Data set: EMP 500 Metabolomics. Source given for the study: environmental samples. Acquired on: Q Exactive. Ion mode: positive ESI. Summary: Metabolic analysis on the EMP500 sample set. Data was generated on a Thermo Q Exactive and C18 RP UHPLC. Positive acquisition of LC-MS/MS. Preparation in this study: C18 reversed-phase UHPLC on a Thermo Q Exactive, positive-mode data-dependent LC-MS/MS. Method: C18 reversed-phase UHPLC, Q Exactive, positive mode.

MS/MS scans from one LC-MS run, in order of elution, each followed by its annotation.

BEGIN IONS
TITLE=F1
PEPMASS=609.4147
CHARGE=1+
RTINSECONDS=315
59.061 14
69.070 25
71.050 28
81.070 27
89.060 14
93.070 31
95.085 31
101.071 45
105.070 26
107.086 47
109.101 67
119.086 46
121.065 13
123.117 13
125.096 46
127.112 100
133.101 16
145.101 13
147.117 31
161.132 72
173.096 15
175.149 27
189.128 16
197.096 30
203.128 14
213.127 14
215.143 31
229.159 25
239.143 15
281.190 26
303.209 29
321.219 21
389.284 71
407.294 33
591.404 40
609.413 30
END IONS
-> Composition C38H57O6+; not identified further.
Annotated peaks: 69.070 = C5H9+ | 71.050 = C4H7O+ | 81.070 = C6H9+ | 93.070 = C7H9+ | 95.085 = C7H11+ | 105.070 = C8H9+ | 107.086 = C8H11+ | 109.101 = C8H13+ | 119.086 = C9H11+ | 121.065 = C8H9O+ | 123.117 = C9H15+ | 125.096 = C8H13O+ | 127.112 = C8H15O+ | 133.101 = C10H13+ | 145.101 = C11H13+ | 147.117 = C11H15+ | 161.132 = C12H17+ | 173.096 = C12H13O+ | 175.149 = C13H19+ | 189.128 = C13H17O+ | 197.096 = C14H13O+ | 203.128 = C10H19O4+ | 213.127 = C15H17O+ | 215.143 = C15H19O+ | 229.159 = C16H21O+ | 239.143 = C17H19O+ | 281.190 = C20H25O+ | 303.209 = C23H27+ | 321.219 = C23H29O+ | 389.284 = C28H37O+ | 407.294 = C28H39O2+ | 591.404 = C38H55O5+ | 609.413 = C38H57O6+ (precursor)

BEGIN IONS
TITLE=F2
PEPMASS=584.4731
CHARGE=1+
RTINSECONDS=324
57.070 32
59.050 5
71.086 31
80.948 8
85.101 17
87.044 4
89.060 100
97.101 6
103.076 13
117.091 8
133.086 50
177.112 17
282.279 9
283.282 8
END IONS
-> C30H66NO9+; most likely C30H62O9 as [M+NH4]+. No structure assigned. Class: Organooxygen compounds.
Candidates for C30H62O9 [M+NH4]+, with the chance of each: 0.50 CCCCCCCCCCCCCCOCCOCCOCCOCCOCCOCCOCCOCCO | 0.50 something else
Annotated peaks: 57.070 = C4H9+ | 59.050 = C3H7O+ | 71.086 = C5H11+ | 85.101 = C6H13+ | 87.044 = C4H7O2+ | 89.060 = C4H9O2+ | 97.101 = C7H13+ | 103.076 = C5H11O2+ | 117.091 = C6H13O2+ | 133.086 = C6H13O3+ | 177.112 = C8H17O4+ | 282.279 = C18H36NO+

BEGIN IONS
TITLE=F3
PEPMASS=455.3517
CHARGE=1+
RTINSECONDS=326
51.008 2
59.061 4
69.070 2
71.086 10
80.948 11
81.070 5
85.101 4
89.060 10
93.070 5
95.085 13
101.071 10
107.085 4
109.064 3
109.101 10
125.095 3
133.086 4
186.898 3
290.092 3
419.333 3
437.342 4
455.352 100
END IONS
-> Composition C30H47O3+; not identified further.
Annotated peaks: 51.008 = H3O3+ | 69.070 = C5H9+ | 71.086 = C5H11+ | 81.070 = C6H9+ | 85.101 = C6H13+ | 93.070 = C7H9+ | 95.085 = C7H11+ | 107.085 = C8H11+ | 109.064 = C7H9O+ | 109.101 = C8H13+ | 125.095 = C8H13O+ | 419.333 = C30H43O+ | 437.342 = C30H45O2+ | 455.352 = C30H47O3+ (precursor)

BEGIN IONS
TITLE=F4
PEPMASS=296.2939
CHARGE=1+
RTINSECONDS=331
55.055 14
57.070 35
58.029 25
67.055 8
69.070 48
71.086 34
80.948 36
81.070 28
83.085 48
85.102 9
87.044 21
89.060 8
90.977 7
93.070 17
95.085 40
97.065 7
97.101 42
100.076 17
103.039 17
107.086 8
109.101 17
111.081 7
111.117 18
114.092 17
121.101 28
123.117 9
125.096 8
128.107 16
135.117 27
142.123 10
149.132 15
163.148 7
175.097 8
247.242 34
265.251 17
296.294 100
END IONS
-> Composition C19H38NO+; not identified further.
Annotated peaks: 55.055 = C4H7+ | 57.070 = C4H9+ | 58.029 = C2H4NO+ | 67.055 = C5H7+ | 69.070 = C5H9+ | 71.086 = C5H11+ | 81.070 = C6H9+ | 83.085 = C6H11+ | 85.102 = C6H13+ | 93.070 = C7H9+ | 95.085 = C7H11+ | 97.065 = C6H9O+ | 97.101 = C7H13+ | 100.076 = C5H10NO+ | 107.086 = C8H11+ | 109.101 = C8H13+ | 111.081 = C7H11O+ | 111.117 = C8H15+ | 114.092 = C6H12NO+ | 121.101 = C9H13+ | 123.117 = C9H15+ | 125.096 = C8H13O+ | 128.107 = C7H14NO+ | 135.117 = C10H15+ | 142.123 = C8H16NO+ | 149.132 = C11H17+ | 247.242 = C18H31+ | 265.251 = C18H33O+ | 296.294 = C19H38NO+ (precursor)

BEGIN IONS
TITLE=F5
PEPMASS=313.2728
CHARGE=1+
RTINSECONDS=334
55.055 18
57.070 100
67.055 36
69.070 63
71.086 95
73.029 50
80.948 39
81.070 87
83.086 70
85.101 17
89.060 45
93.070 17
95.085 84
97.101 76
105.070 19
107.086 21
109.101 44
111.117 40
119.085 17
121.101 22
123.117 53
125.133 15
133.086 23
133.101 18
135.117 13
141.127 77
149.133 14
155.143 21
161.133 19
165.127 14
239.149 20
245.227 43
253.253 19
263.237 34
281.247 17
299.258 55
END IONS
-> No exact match. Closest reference: 9,10-Dihydroxystearic acid, CCCCCCCCC(O)C(O)CCCCCCCC(=O)O ([M+H-H2O]+ 299.2581), shifted by +14.0157 (+CH2). That gives C19H37O3+. The link is tentative.
Annotated peaks: 55.055 = C4H7+ | 57.070 = C4H9+ | 67.055 = C5H7+ | 69.070 = C5H9+ | 71.086 = C5H11+ | 81.070 = C6H9+ | 83.086 = C6H11+ | 85.101 = C6H13+ | 95.085 = C7H11+ | 97.101 = C7H13+ | 109.101 = C8H13+ | 111.117 = C8H15+ | 123.117 = C9H15+ | 125.133 = C9H17+ | 133.101 = C10H13+ | 141.127 = C9H17O+ | 155.143 = C10H19O+ | 161.133 = C12H17+ | 245.227 = C18H29+ | 253.253 = C17H33O+ | 263.237 = C18H31O+ | 299.258 = C18H35O3+
